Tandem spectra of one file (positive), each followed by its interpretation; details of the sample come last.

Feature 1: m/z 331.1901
strong (>30%): 285.1852 [C19H25O2+] 313.1801 [C20H25O3+] 331.1904 [C20H27O4+ precursor]
medium (5-30%): 107.0858 [C8H11+] 133.1014 [C10H13+] 157.1013 [C12H13+] 159.1166 [C12H15+] 169.1012 [C13H13+] 171.1170 [C13H15+] 183.1172 [C14H15+] 185.1329 [C14H17+] 187.1119 [C13H15O+] 197.1321 211.1121 [C15H15O+] 211.1476 225.1286 [C16H17O+] 225.1631 229.1223 [C15H17O2+] 243.1386 [C16H19O2+] 253.1219 253.1587 [C18H21O+] 257.1537 [C17H21O2+] 267.1750 [C19H23O+] 271.1338 [C17H19O3+] 271.1677 285.1490 [C18H21O3+] 295.1665 313.1439
-> The ion is C20H27O4+. (p = 1.00). Eluted at 532 s.

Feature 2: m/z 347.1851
strong (>30%): 171.1167 [C13H15+] 241.1223 [C16H17O2+] 269.1540 [C18H21O2+] 301.1801 [C19H25O3+] 329.1749 [C20H25O4+] 347.1852 [C20H27O5+ precursor]
medium (5-30%): 107.0859 [C8H11+] 119.0857 [C9H11+] 145.1011 [C11H13+] 157.1015 [C12H13+] 159.0802 [C11H11O+] 159.1172 [C12H15+] 173.0963 187.1121 [C13H15O+] 199.1115 [C14H15O+] 213.1278 [C15H17O+] 223.1482 [C17H19+] 227.1067 [C15H15O2+] 227.1441 [C16H19O+] 241.1579 255.1397 [C17H19O2+] 269.1177 [C17H17O3+] 283.1695 [C19H23O2+] 287.1297 [C17H19O4+] 287.1599 311.1638 315.1222 315.1601 [C19H23O4+]
-> The ion is C20H27O5+. (p = 0.99). Eluted at 536 s.

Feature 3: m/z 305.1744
strong (>30%): 119.0856 [C9H11+] 145.1014 [C11H13+] 157.1015 [C12H13+] 159.1171 [C12H15+] 171.1166 [C13H15+] 185.0959 [C13H13O+] 185.1325 [C14H17+] 199.1489 [C15H19+] 217.1225 [C14H17O2+] 227.1428 [C16H19O+] 245.1165 245.1538 [C16H21O2+] 259.1691 [C17H23O2+] 287.1642 [C18H23O3+] 305.1745 [C18H25O4+ precursor]
medium (5-30%): 133.1014 [C10H13+] 143.0857 [C11H11+] 173.1324 [C13H17+] 187.1123 [C13H15O+] 199.1116 [C14H15O+] 203.1066 [C13H15O2+] 213.0907 227.1067 [C15H15O2+] 231.1012 231.1380 [C15H19O2+] 241.1583 259.1329 [C16H19O3+] 273.1130
-> The ion is C18H25O4+. (p = 1.00). Eluted at 538 s.

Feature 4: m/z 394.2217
strong (>30%): 257.1534 [C17H21O2+] 271.1694 [C18H23O2+] 281.1540 [C19H21O2+] 299.1644 [C19H23O3+] 313.1805 [C20H25O3+] 317.1751 [C19H25O4+] 327.1580 331.1910 [C20H27O4+] 341.1744 345.1698 [C20H25O5+] 359.1856 [C21H27O5+] 377.1564 377.1965 [C21H29O6+]
medium (5-30%): 133.1016 [C10H13+] 159.1169 [C12H15+] 173.0963 187.1125 [C13H15O+] 211.1482 [C16H19+] 239.1437 253.1593 [C18H21O+] 267.1388 [C18H19O2+] 285.1473 299.1279 [C18H19O4+] 303.1590 317.1382 331.1528 345.1320 359.1464
-> Likely formula C21H28O6 ([M+NH4]+, ion C21H32NO6+). (p = 0.96). Eluted at 544 s.

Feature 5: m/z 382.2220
strong (>30%): 187.1481 [C14H19+] 243.1742 [C17H23O+] 287.1636 315.1584 333.1692
medium (5-30%): 171.1167 [C13H15+] 173.1325 [C13H17+] 185.1326 [C14H17+] 201.1271 [C14H17O+] 215.1794 [C16H23+] 225.1636 [C17H21+] 227.1790 241.1582 259.1690 261.1848 [C17H25O2+] 269.1541 [C18H21O2+] 271.1694 [C18H23O2+] 273.1493 [C17H21O3+] 273.1821 275.2003 289.1791 301.1801 [C19H25O3+] 305.1753 [C18H25O4+] 319.1906 [C19H27O4+] 347.1848 351.1795 365.1576 365.1967 [C20H29O6+]
-> Likely formula C20H28O6 ([M+NH4]+, ion C20H32NO6+). (p = 0.99). Eluted at 547 s.

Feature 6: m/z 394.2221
strong (>30%): 299.1641 331.1903 345.1696 [C20H25O5+] 359.1851 377.1969 [C21H29O6+]
medium (5-30%): 119.0856 [C9H11+] 133.1014 [C10H13+] 145.1010 [C11H13+] 157.1014 [C12H13+] 173.0965 211.1477 225.1272 229.1225 [C15H17O2+] 243.1380 [C16H19O2+] 253.1587 [C18H21O+] 257.1172 257.1534 271.1696 [C18H23O2+] 281.1536 [C19H21O2+] 285.1481 285.1849 [C19H25O2+] 313.1798 [C20H25O3+] 317.1387 [C18H21O5+] 317.1746 327.1591 [C20H23O4+] 341.1743 359.2222 377.1566
-> Likely formula C21H28O6 ([M+NH4]+, ion C21H32NO6+). (p = 0.98). Eluted at 550 s.

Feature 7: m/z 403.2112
strong (>30%): 403.2108 [C23H31O6+ precursor]
medium (5-30%): 95.0861 [C7H11+] 107.0859 [C8H11+] 109.0652 [C7H9O+] 119.0861 [C9H11+] 133.1013 [C10H13+] 145.1011 [C11H13+] 159.0808 [C11H11O+] 159.1168 [C12H15+] 161.0964 [C11H13O+] 169.1016 [C13H13+] 171.1175 [C13H15+] 173.1327 [C13H17+] 195.1174 [C15H15+] 213.1279 [C15H17O+] 237.1281 [C17H17O+] 239.1442 [C17H19O+] 283.1333 [C18H19O3+] 283.1697 [C19H23O2+] 297.1489 [C19H21O3+] 311.1652 [C20H23O3+] 325.1804 [C21H25O3+] 343.1913 [C21H27O4+] 357.2076 [C22H29O4+] 367.1897 371.1471 371.1873 [C22H27O5+] 385.1989
-> The ion is C23H31O6+. (p = 0.99). Eluted at 551 s.

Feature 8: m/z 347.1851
strong (>30%): 91.0547 [C7H7+] 92.0580 329.1745 347.1849 [C20H27O5+ precursor]
medium (5-30%): 95.0858 [C7H11+] 119.0856 [C9H11+] 121.1014 [C9H13+] 145.1010 [C11H13+] 157.1006 171.1173 [C13H15+] 185.1324 [C14H17+] 187.1116 [C13H15O+] 199.1116 [C14H15O+] 213.1276 [C15H17O+] 227.1069 [C15H15O2+] 227.1422 228.2036 241.1227 [C16H17O2+] 241.1589 [C17H21O+] 255.1381 [C17H19O2+] 269.1540 [C18H21O2+] 283.1689 287.1271 287.1645 [C18H23O3+] 301.1804 [C19H25O3+] 311.1645 [C20H23O3+] 315.1223 315.1594 [C19H23O4+]
-> The ion is C20H27O5+. (p = 1.00). Eluted at 556 s.

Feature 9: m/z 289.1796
strong (>30%): 229.1228 [C15H17O2+] 243.1743 [C17H23O+] 271.1694 [C18H23O2+] 289.1799 [C18H25O3+ precursor]
medium (5-30%): 107.0856 [C8H11+] 119.0859 [C9H11+] 133.1015 [C10H13+] 143.0857 [C11H11+] 145.1014 [C11H13+] 157.1010 [C12H13+] 159.1169 [C12H15+] 161.0957 [C11H13O+] 169.1005 171.1169 [C13H15+] 173.0958 173.1325 [C13H17+] 183.1169 [C14H15+] 185.1327 [C14H17+] 187.1117 [C13H15O+] 201.1273 [C14H17O+] 211.1122 [C15H15O+] 211.1481 [C16H19+] 215.1066 [C14H15O2+] 225.1640 [C17H21+] 229.1580 231.1380 [C15H19O2+] 253.1583 271.1332
-> The ion is C18H25O3+. (p = 0.99). Eluted at 565 s.

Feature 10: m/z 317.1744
strong (>30%): 257.1537 [C17H21O2+] 271.1694 [C18H23O2+] 299.1645 [C19H23O3+] 317.1745 [C19H25O4+ precursor]
medium (5-30%): 95.0860 [C7H11+] 101.0599 [C5H9O2+] 107.0859 [C8H11+] 119.0856 [C9H11+] 133.1016 [C10H13+] 157.1013 [C12H13+] 169.1012 [C13H13+] 171.1167 [C13H15+] 183.1176 [C14H15+] 185.1331 [C14H17+] 197.1328 [C15H17+] 211.1479 [C16H19+] 213.1284 [C15H17O+] 215.1067 [C14H15O2+] 225.1270 229.1581 239.1061 239.1432 [C17H19O+] 243.1387 [C16H19O2+] 253.1591 [C18H21O+] 254.1623 257.1175 [C16H17O3+] 285.1483 299.1998
-> The ion is C19H25O4+. (p = 1.00). Eluted at 566 s.

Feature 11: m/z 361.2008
strong (>30%): 107.0859 [C8H11+] 171.1168 [C13H15+] 199.1120 [C14H15O+] 227.1064 241.1217 255.1373 269.1151 269.1537 [C18H21O2+] 283.1326 283.1692 [C19H23O2+] 301.1431 301.1800 [C19H25O3+] 329.1373 329.1748 [C20H25O4+] 343.1906 [C21H27O4+] 361.2003 [C21H29O5+ precursor]
medium (5-30%): 119.0857 [C9H11+] 135.0806 [C9H11O+] 159.1172 [C12H15+] 175.1113 [C12H15O+] 195.1167 [C15H15+] 213.1264 223.1124 223.1482 [C17H19+] 241.1587 [C17H21O+] 297.1850 [C20H25O2+] 311.1612 315.1953
-> The ion is C21H29O5+. (p = 0.99). Eluted at 568 s.

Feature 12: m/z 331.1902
strong (>30%): 171.1163 313.1800 [C20H25O3+] 331.1903 [C20H27O4+ precursor]
medium (5-30%): 105.0701 [C8H9+] 107.0859 [C8H11+] 119.0856 [C9H11+] 157.1013 [C12H13+] 175.1117 [C12H15O+] 183.1173 [C14H15+] 185.1321 [C14H17+] 195.1165 [C15H15+] 197.1326 [C15H17+] 209.1328 [C16H17+] 211.1119 [C15H15O+] 211.1477 225.1630 229.1227 [C15H17O2+] 239.1424 253.1586 [C18H21O+] 255.1372 271.1329 [C17H19O3+] 271.1678 285.1487 [C18H21O3+] 285.1852 [C19H25O2+] 295.1701 [C20H23O2+] 299.1277 299.1647 [C19H23O3+] 314.1832
-> The ion is C20H27O4+. (p = 1.00). Eluted at 569 s.

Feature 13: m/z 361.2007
strong (>30%): 107.0856 [C8H11+] 119.0857 [C9H11+] 223.1126 241.1223 [C16H17O2+] 255.1384 [C17H19O2+] 269.1169 283.1333 [C18H19O3+] 283.1695 [C19H23O2+] 301.1430 315.1956 [C20H27O3+] 329.1374 329.1749 [C20H25O4+] 343.1906 [C21H27O4+] 361.2004 [C21H29O5+ precursor]
medium (5-30%): 109.0653 [C7H9O+] 145.1012 [C11H13+] 157.1014 [C12H13+] 159.1171 [C12H15+] 171.1166 [C13H15+] 183.1166 [C14H15+] 199.1113 209.1335 [C16H17+] 227.1064 [C15H15O2+] 255.1725 269.1532 297.1855 [C20H25O2+] 301.1747 311.1636
-> The ion is C21H29O5+. (p = 0.99). Eluted at 573 s.

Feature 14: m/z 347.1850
strong (>30%): 347.1844 [C20H27O5+ precursor]
medium (5-30%): 95.0859 [C7H11+] 107.0858 [C8H11+] 121.1013 [C9H13+] 133.1013 [C10H13+] 143.0855 [C11H11+] 157.1013 [C12H13+] 159.1169 [C12H15+] 171.1171 [C13H15+] 185.1325 [C14H17+] 199.1116 [C14H15O+] 199.1480 [C15H19+] 209.1328 [C16H17+] 213.1272 [C15H17O+] 227.1068 [C15H15O2+] 227.1430 [C16H19O+] 241.1230 [C16H17O2+] 241.1587 [C17H21O+] 255.1385 [C17H19O2+] 269.1540 [C18H21O2+] 273.1490 [C17H21O3+] 287.1281 [C17H19O4+] 287.1642 [C18H23O3+] 301.1806 [C19H25O3+] 315.1594 [C19H23O4+] 315.1956 317.2112 329.1744
-> The ion is C20H27O5+. (p = 0.99). Eluted at 577 s.
Chance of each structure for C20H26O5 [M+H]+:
- gibberellin A4 methyl ester, C=C1CC23CC1CCC2C12CCC(O)C(C)(C(=O)O1)C2C3C(=O)OC, p=15%
- C=C1CC23CC1(O)CCC2C12C=COC(O1)C(C)(C)C2C3C(=O)OC, p=3%
- other, p=82%

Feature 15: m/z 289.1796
strong (>30%): 229.1226 [C15H17O2+] 271.1696 [C18H23O2+] 289.1800 [C18H25O3+ precursor]
medium (5-30%): 119.0859 [C9H11+] 121.1015 [C9H13+] 133.1010 [C10H13+] 145.1013 [C11H13+] 157.1010 [C12H13+] 159.1171 [C12H15+] 161.1324 [C12H17+] 169.1014 [C13H13+] 171.1167 [C13H15+] 173.0959 173.1329 [C13H17+] 183.1169 [C14H15+] 185.1327 [C14H17+] 187.1120 [C13H15O+] 187.1478 [C14H19+] 201.1279 [C14H17O+] 201.1641 [C15H21+] 211.1120 [C15H15O+] 215.1069 [C14H15O2+] 215.1425 217.1223 [C14H17O2+] 225.1640 [C17H21+] 229.1585 [C16H21O+] 243.1738 257.1167
-> The ion is C18H25O3+. (p = 0.97). Eluted at 578 s.

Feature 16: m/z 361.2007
strong (>30%): 83.0498 [C5H7O+] 93.0704 [C7H9+] 107.0859 [C8H11+] 109.1015 [C8H13+] 119.0858 [C9H11+] 133.1014 [C10H13+] 135.0805 [C9H11O+] 145.1013 [C11H13+] 157.1014 [C12H13+] 171.1166 [C13H15+] 185.1329 [C14H17+] 213.1278 [C15H17O+] 241.1220 269.1515 283.1698 [C19H23O2+] 301.1438 [C18H21O4+] 301.1802 [C19H25O3+] 311.1646 [C20H23O3+] 329.1377 329.1754 [C20H25O4+] 343.1903 [C21H27O4+] 361.2006 [C21H29O5+ precursor]
medium (5-30%): 95.0857 [C7H11+] 199.1121 [C14H15O+] 209.1320 227.1057 255.1375 269.1196
-> The ion is C21H29O5+. (p = 1.00). Eluted at 579 s.

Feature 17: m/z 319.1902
strong (>30%): 157.1014 [C12H13+] 171.1170 [C13H15+] 185.1324 [C14H17+] 199.1114 [C14H15O+] 259.1326 259.1682 273.1850 [C18H25O2+] 301.1803 [C19H25O3+] 319.1904 [C19H27O4+ precursor]
medium (5-30%): 107.0858 [C8H11+] 109.1017 [C8H13+] 119.0858 [C9H11+] 121.1012 [C9H13+] 131.0855 [C10H11+] 133.1009 [C10H13+] 145.1011 [C11H13+] 159.1171 [C12H15+] 173.1322 [C13H17+] 185.0963 [C13H13O+] 213.1274 [C15H17O+] 217.1221 [C14H17O2+] 227.1073 227.1427 241.1220 241.1586 [C17H21O+] 245.1167 287.1287 287.1650 [C18H23O3+]
-> The ion is C19H27O4+. (p = 1.00). Eluted at 580 s.

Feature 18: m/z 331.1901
strong (>30%): 270.2701 271.1697 [C18H23O2+] 285.1852 [C19H25O2+] 313.1799 [C20H25O3+] 331.1903 [C20H27O4+ precursor]
medium (5-30%): 95.0862 [C7H11+] 105.0700 [C8H9+] 107.0856 [C8H11+] 109.1014 [C8H13+] 145.1011 [C11H13+] 157.1013 [C12H13+] 171.1164 [C13H15+] 183.1167 [C14H15+] 185.1324 [C14H17+] 187.1111 197.1330 [C15H17+] 211.1120 [C15H15O+] 211.1477 225.1280 [C16H17O+] 229.1223 [C15H17O2+] 239.1072 243.1386 [C16H19O2+] 253.1218 253.1584 257.1537 [C17H21O2+] 267.1744 [C19H23O+] 271.1334 [C17H19O3+] 299.1283
-> The ion is C20H27O4+. (p = 0.99). Eluted at 582 s.

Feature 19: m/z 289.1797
strong (>30%): 189.1274 [C13H17O+] 229.1224 [C15H17O2+] 243.1741 271.1695 [C18H23O2+] 289.1798 [C18H25O3+ precursor]
medium (5-30%): 107.0857 [C8H11+] 109.1014 [C8H13+] 119.0857 [C9H11+] 133.1014 [C10H13+] 145.1012 [C11H13+] 157.1011 [C12H13+] 159.0803 [C11H11O+] 159.1167 [C12H15+] 161.1326 [C12H17+] 169.1012 [C13H13+] 171.1166 [C13H15+] 173.0962 173.1329 [C13H17+] 183.1171 [C14H15+] 185.1324 [C14H17+] 187.1118 [C13H15O+] 201.1281 [C14H17O+] 211.1123 [C15H15O+] 215.1071 [C14H15O2+] 225.1638 [C17H21+] 229.1588 [C16H21O+] 253.1599 [C18H21O+] 257.1173
-> The ion is C18H25O3+. (p = 1.00). Eluted at 583 s.

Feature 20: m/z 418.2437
strong (>30%): 111.0444 [C6H7O2+] 201.1121 [C10H17O4+] 401.2181 [C20H33O8+]
medium (5-30%): 83.0497 [C5H7O+] 101.0603 [C5H9O2+] 109.1015 [C8H13+] 129.0547 [C6H9O3+] 147.0652 [C6H11O4+] 183.1019 [C10H15O3+] 255.1594 [C14H23O4+] 273.1699 [C14H25O5+] 383.2234
weak (<5%): 93.0704 95.0859 [C7H11+] 105.0703 [C8H9+] 119.0857 121.1015 137.0966 [C9H13O+] 157.1015 [C12H13+] 165.0910 231.1384 263.1434 281.1534 323.1642 341.1754 355.1891 369.1672 383.1819
-> The ion is C20H36NO8+. (p = 1.00). Eluted at 584 s.

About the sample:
Source given for the study: environmental samples
Acquired on: Q Exactive
Study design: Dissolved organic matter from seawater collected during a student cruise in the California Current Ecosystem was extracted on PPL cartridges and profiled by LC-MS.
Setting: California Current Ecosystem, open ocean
Material: seawater dissolved organic matter
Extract: solid-phase extraction, PPL cartridge
Study: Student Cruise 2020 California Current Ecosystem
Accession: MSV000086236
